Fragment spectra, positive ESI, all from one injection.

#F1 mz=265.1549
- > 40 %: 247.1447 [C14H19N2O2+ (loss of H2O)]; 265.1553 [C14H21N2O3+ precursor]
- 10–40 %: 120.0811 [C8H10N+]; 122.0714; 123.0793; 166.0863 [C9H12NO2+ (loss of C5H9NO)]; 219.1499 [C13H19N2O+ (loss of CH2O2)]; 247.1096
- ≤ 10 %: 97.0651; 102.0552; 107.0857; 109.0648; 115.0756; 119.0856; 121.0654; 149.1329; 164.1072; 169.0865; 170.0895; 174.0918 [C11H12NO+ (loss of C3H9NO2)]; 187.1120; 203.1183 [C12H15N2O+ (loss of C2H6O2)]; 220.0912; 224.0489; 229.1329; 233.0931; 237.1187; 248.0926
Interpretation: The ion is C14H21N2O3+. Eluted at 172 s.

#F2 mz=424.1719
- > 40 %: 84.0446 [C4H6NO+]; 102.0551 [C4H8NO2+]; 120.0809 [C8H10N+]; 166.0864 [C9H12NO2+]; 231.1133 [C13H15N2O2+]; 259.0915; 277.1187 [C14H17N2O4+]
- 10–40 %: 89.0598 [C4H9O2+]; 130.0501 [C5H8NO3+]; 133.0860; 186.0911 [C12H12NO+]; 241.0822 [C10H13N2O5+]; 327.2016
- ≤ 10 %: 79.0864; 85.0288; 86.0966 [C5H12N+]; 136.0758 [C8H10NO+]; 177.1118 [C8H17O4+]; 182.0814; 195.0779; 197.1292; 213.0874 [C9H13N2O4+]; 232.0968 [C13H14NO3+]; 239.1496; 295.1297 [C14H19N2O5+]; 316.3417; 343.1213; 407.1374
Interpretation: Likely formula C19H25N3O8 ([M+H]+, ion C19H26N3O8+). Eluted at 179 s.
Chance of each structure for C19H25N3O8 [M+H]+: Glu-Glu-Phe, NC(CCC(=O)O)C(=O)NC(CCC(=O)O)C(=O)NC(Cc1ccccc1)C(=O)O (23%) | Glu-Phe-Glu, NC(CCC(=O)O)C(=O)NC(Cc1ccccc1)C(=O)NC(CCC(=O)O)C(=O)O (6%) | not listed (71%)

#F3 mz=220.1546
- > 40 %: 167.1069 [C10H15O2+ (loss of 2 H2O + NH3)]
- 10–40 %: 83.0858 [C6H11+]; 111.0806 [C7H11O+]; 121.1014; 123.0806; 129.0911 [C7H13O2+ (loss of C3H9NO2)]; 139.1119 [C9H15O+ (loss of CH7NO3)]; 149.0963 [C10H13O+ (loss of H9NO3)]; 185.1175 [C10H17O3+ (loss of H2O + NH3)]
- ≤ 10 %: 75.0444 [C3H7O2+]; 93.0701 [C7H9+]; 95.0856 [C7H11+]; 97.0650; 107.0857 [C8H11+]; 109.0651; 111.1169 [C8H15+]; 143.0705; 185.0819; 202.1234; 203.1279 [C10H19O4+ (loss of NH3)]
Interpretation: Likely formula C10H18O4 ([M+NH4]+, ion C10H22NO4+). Eluted at 181 s.

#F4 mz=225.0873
- > 40 %: 207.0772 [C10H11N2O3+ (loss of H2O)]; 225.0873 [C10H13N2O4+ precursor]
- 10–40 %: 119.0858 [C9H11+]; 123.0806; 133.1013; 161.0713 [C9H9N2O+ (loss of CH2O2 + H2O)]; 161.0963; 165.0915; 179.0834; 179.1072; 207.1008; 208.0605 [C10H10NO4+ (loss of NH3)]
- ≤ 10 %: 93.0700 [C7H9+]; 105.0700 [C8H9+]; 109.0649 [C7H9O+]; 109.1012 [C8H13+]; 121.1012; 124.0760 [C7H10NO+]; 127.0562; 133.0649 [C9H9O+ (loss of CH4N2O3)]; 137.0963; 147.0804; 147.1168; 151.0756 [C9H11O2+ (loss of CH2N2O2)]; 151.1120; 164.0703 [C9H10NO2+ (loss of CH3NO2)]; 189.0664 [C10H9N2O2+ (loss of 2 H2O)]; 189.0915
Interpretation: Likely formula C10H12N2O4 ([M+H]+, ion C10H13N2O4+). Eluted at 183 s.

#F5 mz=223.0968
- > 40 %: 117.0700 [C9H9+]; 159.0808 [C11H11O+ (loss of CH2O2 + H2O)]; 177.0913 [C11H13O2+ (loss of CH2O2)]; 205.0861 [C12H13O3+ (loss of H2O)]
- 10–40 %: 119.0858 [C9H11+]; 131.0857 [C10H11+ (loss of C2H4O4)]; 149.0237 [C8H5O3+ (loss of C4H10O)]; 161.0964 [C11H13O+ (loss of CH2O3)]; 163.0756 [C10H11O2+ (loss of C2H4O2)]; 187.0756 [C12H11O2+ (loss of 2 H2O)]
- ≤ 10 %: 79.0545; 89.0599 [C4H9O2+]; 91.0544 [C7H7+]; 95.0493; 105.0701 [C8H9+]; 107.0853; 133.0648 [C9H9O+ (loss of C3H6O3)]; 133.1013; 135.0807 [C9H11O+ (loss of C3H4O3)]; 145.0650 [C10H9O+ (loss of C2H6O3)]; 149.0961 [C10H13O+ (loss of C2H2O3)]; 159.1165; 161.0600 [C10H9O2+ (loss of C2H6O2)]; 163.1119; 167.0706 [C9H11O3+ (loss of C3H4O)]; 177.0576; 195.1020; 223.0965 [C12H15O4+ precursor]
Interpretation: The ion is C12H15O4+. Eluted at 183 s.

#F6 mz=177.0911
- > 40 %: 117.0700 [C9H9+ (loss of C2H4O2)]; 131.0856 [C10H11+ (loss of CH2O2)]; 177.0905 [C11H13O2+ precursor]
- 10–40 %: 149.0236; 159.0806 [C11H11O+ (loss of H2O)]
- ≤ 10 %: 91.0543 [C7H7+ (loss of C4H6O2)]; 93.0703; 95.0858; 99.0807; 115.0544 [C9H7+ (loss of C2H6O2)]; 128.9509; 129.0700; 135.0805; 149.0963 [C10H13O+ (loss of CO)]; 167.0702
Interpretation: The ion is C11H13O2+. Eluted at 186 s.

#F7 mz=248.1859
- > 40 %: 99.0442 [C5H7O2+]; 109.0649 [C7H9O+]; 121.0649 [C8H9O+]; 131.0706 [C6H11O3+]; 139.0761; 153.0912 [C9H13O2+ (loss of C3H13NO2)]; 167.0702; 195.1021; 213.0763; 213.1127; 230.1548
- 10–40 %: 88.0759; 95.0493 [C6H7O+]; 95.0858 [C7H11+]; 97.0650 [C6H9O+]; 111.0443 [C6H7O2+]; 135.0806 [C9H11O+]; 149.0967 [C10H13O+ (loss of C2H13NO3)]; 163.0760; 167.1070 [C10H15O2+ (loss of C2H11NO2)]; 177.0914; 181.0854; 185.0813; 185.1176 [C10H17O3+ (loss of C2H9NO)]; 195.0654; 202.1242; 230.1175; 231.0865
Interpretation: The ion is C12H26NO4+. Eluted at 186 s.

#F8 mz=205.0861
- > 40 %: 117.0700 [C9H9+ (loss of C3H4O3)]; 159.0807 [C11H11O+ (loss of CH2O2)]; 205.0854 [C12H13O3+ precursor]
- 10–40 %: 91.0543 [C7H7+]; 105.0700 [C8H9+]; 110.0682; 119.0857 [C9H11+ (loss of C3H2O3)]; 131.0857 [C10H11+ (loss of C2H2O3)]; 133.0650 [C9H9O+ (loss of C3H4O2)]; 145.0651 [C10H9O+ (loss of C2H4O2)]; 161.0600 [C10H9O2+ (loss of C2H4O)]; 161.0962 [C11H13O+ (loss of CO2)]; 170.0895; 187.0754 [C12H11O2+ (loss of H2O)]
- ≤ 10 %: 81.0708; 95.0856; 97.0652; 109.0649 [C7H9O+ (loss of C5H4O2)]; 115.0544 [C9H7+ (loss of C3H6O3)]; 123.1168; 124.0841; 133.1014; 141.0699; 143.0863; 149.0961; 151.1119; 163.0756 [C10H11O2+ (loss of C2H2O)]; 177.0911 [C11H13O2+ (loss of CO)]
Interpretation: The ion is C12H13O3+. May be an in-source fragment of F5. Eluted at 186 s.

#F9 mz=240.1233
- > 40 %: 159.0807 [C11H11O+ (loss of CH7NO3)]; 177.0912 [C11H13O2+ (loss of CH5NO2)]; 205.0862 [C12H13O3+ (loss of H2O + NH3)]
- 10–40 %: 117.0700 [C9H9+]; 119.0857 [C9H11+]; 131.0856 [C10H11+]; 161.0962 [C11H13O+ (loss of CH5NO3)]; 163.0755 [C10H11O2+ (loss of C2H7NO2)]; 187.0756 [C12H11O2+ (loss of 2 H2O + NH3)]; 223.0967 [C12H15O4+ (loss of NH3)]
- ≤ 10 %: 91.0544; 105.0700 [C8H9+]; 133.0649; 133.1013; 145.0649 [C10H9O+ (loss of C2H9NO3)]; 149.0964; 161.0602 [C10H9O2+ (loss of C2H9NO2)]; 179.1070; 222.0766; 222.1124; 240.1227 [C12H18NO4+ precursor]
Interpretation: Likely formula C12H14O4 ([M+NH4]+, ion C12H18NO4+). Eluted at 187 s.

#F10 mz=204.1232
- > 40 %: 109.0649 [C7H9O+ (loss of C2H9NO3)]; 169.0861 [C9H13O3+ (loss of H2O + NH3)]
- 10–40 %: 81.0701 [C6H9+]; 123.0806; 141.0912 [C8H13O2+ (loss of CH5NO2)]
- ≤ 10 %: 79.0545; 101.0598; 111.0442 [C6H7O2+ (loss of C3H11NO2)]; 127.0754 [C7H11O2+ (loss of C2H7NO2)]; 144.1383; 151.0753; 168.1103; 187.0966 [C9H15O4+ (loss of NH3)]
Interpretation: The ion is C9H18NO4+. Likely class: Lactones. Eluted at 188 s.

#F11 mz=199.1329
- > 40 %: 123.0805
- 10–40 %: 101.0599 [C5H9O2+ (loss of C6H10O)]; 121.1013
- ≤ 10 %: 93.0700 [C7H9+]; 105.0700; 145.1012
Interpretation: The ion is C11H19O3+. Eluted at 192 s.

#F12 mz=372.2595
- > 40 %: 89.0598 [C4H9O2+]; 103.0391 [C4H7O3+]; 133.0861; 327.2019 [C14H31O8+ (loss of C2H7N)]
- 10–40 %: 87.0443 [C4H7O2+]; 103.0754 [C5H11O2+]; 147.0651 [C6H11O4+]; 177.1118 [C8H17O4+]; 227.1064; 245.1179; 273.1124; 279.1441; 291.0884; 291.1233; 301.1062; 309.1009; 319.0831; 319.1175; 319.1525; 337.0920; 337.1286; 355.1009; 355.1397
- ≤ 10 %: 161.0961 [C11H13O+]; 189.0909 [C12H13O2+]; 231.1016; 247.0965; 255.1031
Interpretation: Likely formula C16H34O8 ([M+NH4]+, ion C16H38NO8+). Likely class: Organooxygen compounds. Eluted at 192 s.

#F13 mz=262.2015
- > 40 %: 123.0805
- 10–40 %: 101.0598 [C5H9O2+]; 181.1225 [C11H17O2+ (loss of C2H11NO2)]; 199.1330 [C11H19O3+ (loss of C2H9NO)]
- ≤ 10 %: 121.1013; 169.0861; 217.1437 [C11H21O4+ (loss of C2H7N)]
Interpretation: The ion is C13H28NO4+. Eluted at 193 s.

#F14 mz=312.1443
- > 40 %: 266.1389 [C14H20NO4+ (loss of CH2O2)]; 312.1445 [C15H22NO6+ precursor]
- 10–40 %: 80.0497 [C5H6N+]; 88.0394 [C3H6NO2+]; 95.0856 [C7H11+]; 126.0550 [C6H8NO2+]; 133.1013; 152.0707 [C8H10NO2+]; 161.0962 [C11H13O+]; 175.1119 [C12H15O+]; 193.1225 [C12H17O2+]; 202.1227 [C13H16NO+]; 203.1067 [C13H15O2+]; 220.1335 [C13H18NO2+ (loss of C2H4O4)]; 248.1284 [C14H18NO3+ (loss of CH2O2 + H2O)]
- ≤ 10 %: 94.0652 [C6H8N+]; 119.0856 [C9H11+]; 145.1014 [C11H13+]; 147.1168 [C11H15+]; 157.1012 [C12H13+]; 163.0754 [C10H11O2+]; 174.1278 [C12H16N+]; 177.0911 [C11H13O2+]; 185.0963 [C13H13O+]; 191.1068 [C12H15O2+]; 198.0762 [C9H12NO4+]; 230.1179 [C14H16NO2+ (loss of CH6O4)]; 294.1337 [C15H20NO5+ (loss of H2O)]
Interpretation: Neutral formula C15H21NO6 ([M+H]+); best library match 3-Pyrrolidineacetic acid, 2-carboxy-4-[(1Z,3E,5R)-5-carboxy-1-methyl-1,3-hexadien-1-yl]-, (2S,3S,4S)-, SMILES CC(=CC=CC(C)C(=O)O)C1CNC(C(=O)O)C1CC(=O)O. Belongs to Organic acids and derivatives > Carboxylic acids and derivatives. Eluted at 195 s.

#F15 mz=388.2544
- > 40 %: 89.0598 [C4H9O2+]; 133.0860
- 10–40 %: 177.1123 [C8H17O4+]; 371.2280 [C16H35O9+ (loss of NH3)]
- ≤ 10 %: 87.0442 [C4H7O2+]; 221.1386; 283.1754; 327.2013
Interpretation: Octaethylene glycol, OCCOCCOCCOCCOCCOCCOCCOCCO; C16H34O9, [M+NH4]+. No standard was run. Likely class: Organooxygen compounds. Eluted at 197 s.
Chance of each structure for C16H34O9 [M+NH4]+: Octaethylene glycol, OCCOCCOCCOCCOCCOCCOCCOCCO (91%) | not listed (9%)

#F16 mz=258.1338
- > 40 %: 159.0806 [C11H11O+ (loss of CH9NO4)]; 177.0911 [C11H13O2+ (loss of CH7NO3)]; 205.0861 [C12H13O3+ (loss of 2 H2O + NH3)]
- 10–40 %: 117.0699 [C9H9+]; 119.0856 [C9H11+]; 131.0856 [C10H11+]; 161.0962 [C11H13O+ (loss of CH7NO4)]; 163.0755 [C10H11O2+ (loss of C2H9NO3)]; 187.0755 [C12H11O2+ (loss of H9NO3)]; 223.0967 [C12H15O4+ (loss of H2O + NH3)]
- ≤ 10 %: 85.0285; 91.0542 [C7H7+]; 105.0700 [C8H9+]; 133.0649; 133.1013; 135.0804; 145.0649 [C10H9O+]; 149.0962; 161.0599 [C10H9O2+ (loss of C2H11NO3)]
Interpretation: The ion is C12H20NO5+. Eluted at 198 s.

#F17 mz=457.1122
- > 40 %: 243.0880 [C12H11N4O2+]; 359.1354 [C17H19N4O5+ (loss of H3PO4)]; 439.1018 [C17H20N4O8P+ (loss of H2O)]
- 10–40 %: 81.0338 [C5H5O+]; 99.0443 [C5H7O2+]; 117.0548 [C5H9O3+]; 341.1250; 396.0963 [C16H19N3O7P+ (loss of CH3NO2)]; 421.0916 [C17H18N4O7P+ (loss of 2 H2O)]; 457.1118 [C17H22N4O9P+ precursor]
- ≤ 10 %: 98.9843 [H4O4P+]; 172.0871 [C10H10N3+]; 216.0775 [C11H10N3O2+]; 218.0929; 219.0779; 239.1254; 240.1297; 241.1309; 244.0723; 316.1296 [C16H18N3O4+]; 323.1137; 334.0954; 377.1461 [C17H21N4O6+ (loss of HPO3)]; 397.0798; 414.1062 [C16H21N3O8P+ (loss of HNCO)]
Interpretation: Tentative: flavin mononucleotide (C17H21N4O9P, [M+H]+), Cc1cc2nc3c(=O)[nH]c(=O)nc-3n(CC(O)C(O)C(O)COP(=O)(O)O)c2cc1C, or a close isomer. Class: Nucleosides, nucleotides, and analogues > Flavin nucleotides. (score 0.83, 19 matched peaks). Eluted at 198 s.

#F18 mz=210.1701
- > 40 %: 117.0911 [C6H13O2+ (loss of C3H11NO2)]; 193.1436 [C9H21O4+ (loss of NH3)]
- 10–40 %: 175.1330 [C9H19O3+ (loss of H2O + NH3)]
- ≤ 10 %: 99.0804; 115.0755; 117.0549; 166.0501; 192.1009
Interpretation: Likely formula C9H20O4 ([M+NH4]+, ion C9H24NO4+). Likely class: Organooxygen compounds. Eluted at 199 s.
Chance of each structure for C9H20O4 [M+NH4]+: 1-[2-(2-hydroxypropoxy)propoxy]propan-2-ol, CC(O)COCC(C)OCC(C)O (12%) | 3-[3-(3-hydroxypropoxy)propoxy]propan-1-ol, OCCCOCCCOCCCO (8%) | not listed (80%)

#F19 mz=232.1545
- > 40 %: 109.1013 [C8H13+]; 139.0754 [C8H11O2+ (loss of C3H11NO2)]
- 10–40 %: 95.0856 [C7H11+]; 97.0649 [C6H9O+]; 111.0805 [C7H11O+]; 123.0805; 137.0962; 197.1173 [C11H17O3+ (loss of H2O + NH3)]
- ≤ 10 %: 99.0441 [C5H7O2+]; 151.0755; 151.1119 [C10H15O+ (loss of CH7NO3)]; 169.0862; 169.1223 [C10H17O2+ (loss of CH5NO2)]; 179.1068
Interpretation: The ion is C11H22NO4+. Eluted at 201 s.

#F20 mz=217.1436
- > 40 %: 123.0805
- 10–40 %: 101.0598 [C5H9O2+]; 111.0441 [C6H7O2+]; 121.1013; 145.1013 [C11H13+ (loss of H8O4)]; 155.0703 [C8H11O3+ (loss of C3H10O)]; 163.1120 [C11H15O+ (loss of 3 H2O)]
- ≤ 10 %: 83.0492; 85.0285; 93.0700; 95.0857; 97.0650; 99.0805 [C6H11O+]; 105.0699; 107.0855; 109.1014; 111.0803; 125.0962; 129.0546; 135.0806; 139.0755; 153.0911 [C9H13O2+ (loss of C2H8O2)]; 173.0812 [C8H13O4+ (loss of C3H8)]; 181.0868; 181.1222 [C11H17O2+ (loss of 2 H2O)]; 199.0971; 199.1326
Interpretation: Likely formula C11H20O4 ([M+H]+, ion C11H21O4+). Eluted at 202 s.

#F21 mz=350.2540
- > 40 %: 97.0649 [C6H9O+]; 115.0755 [C6H11O2+]
- 10–40 %: 95.0856 [C7H11+]; 99.0442 [C5H7O2+]; 123.0804; 155.1068 [C9H15O2+]; 195.1378; 213.1487
- ≤ 10 %: 86.0965; 101.0598 [C5H9O2+]; 109.1013 [C8H13+]; 111.0806 [C7H11O+]; 113.0598; 120.0810; 121.1011; 125.0597; 131.0703; 137.0959; 139.0757 [C8H11O2+]; 139.1116 [C9H15O+]; 153.0909; 157.0860 [C8H13O3+]; 173.1173 [C9H17O3+]; 177.1275 [C12H17O+]; 193.1223; 211.1331; 231.1596 [C12H23O4+]; 269.1744 [C15H25O4+ (loss of C2H11NO2)]
Interpretation: Likely formula C17H32O6 ([M+NH4]+, ion C17H36NO6+). Eluted at 207 s.

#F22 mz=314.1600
- > 40 %: 93.0700 [C7H9+]; 121.1013; 130.0500 [C5H8NO3+]; 148.0605 [C5H10NO4+]
- 10–40 %: 75.0444 [C3H7O2+]; 84.0446 [C4H6NO+]; 102.0550 [C4H8NO2+]; 111.0805 [C7H11O+]; 314.1600 [C15H24NO6+ precursor]
- ≤ 10 %: 81.0701 [C6H9+]; 89.0598; 91.0543 [C7H7+]; 95.0491 [C6H7O+]; 103.0754; 133.0859; 139.1117 [C9H15O+]; 147.1017; 149.0961 [C10H13O+]; 167.1067 [C10H15O2+]; 297.1909
Interpretation: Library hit: CC(=CCNC(CCC(=O)O)C(=O)O)CCC=C(C)C(=O)O; C15H23NO6; [M+H]+. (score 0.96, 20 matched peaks). Eluted at 207 s.

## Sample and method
Source: Pseudo-nitzschia cuspidata
Instrument: Q Exactive
Method: Q Exactive
Treatment: jasmonic acid
Project: 220420 PcuspJA EnvMetabOrbi
Tags: Ocean
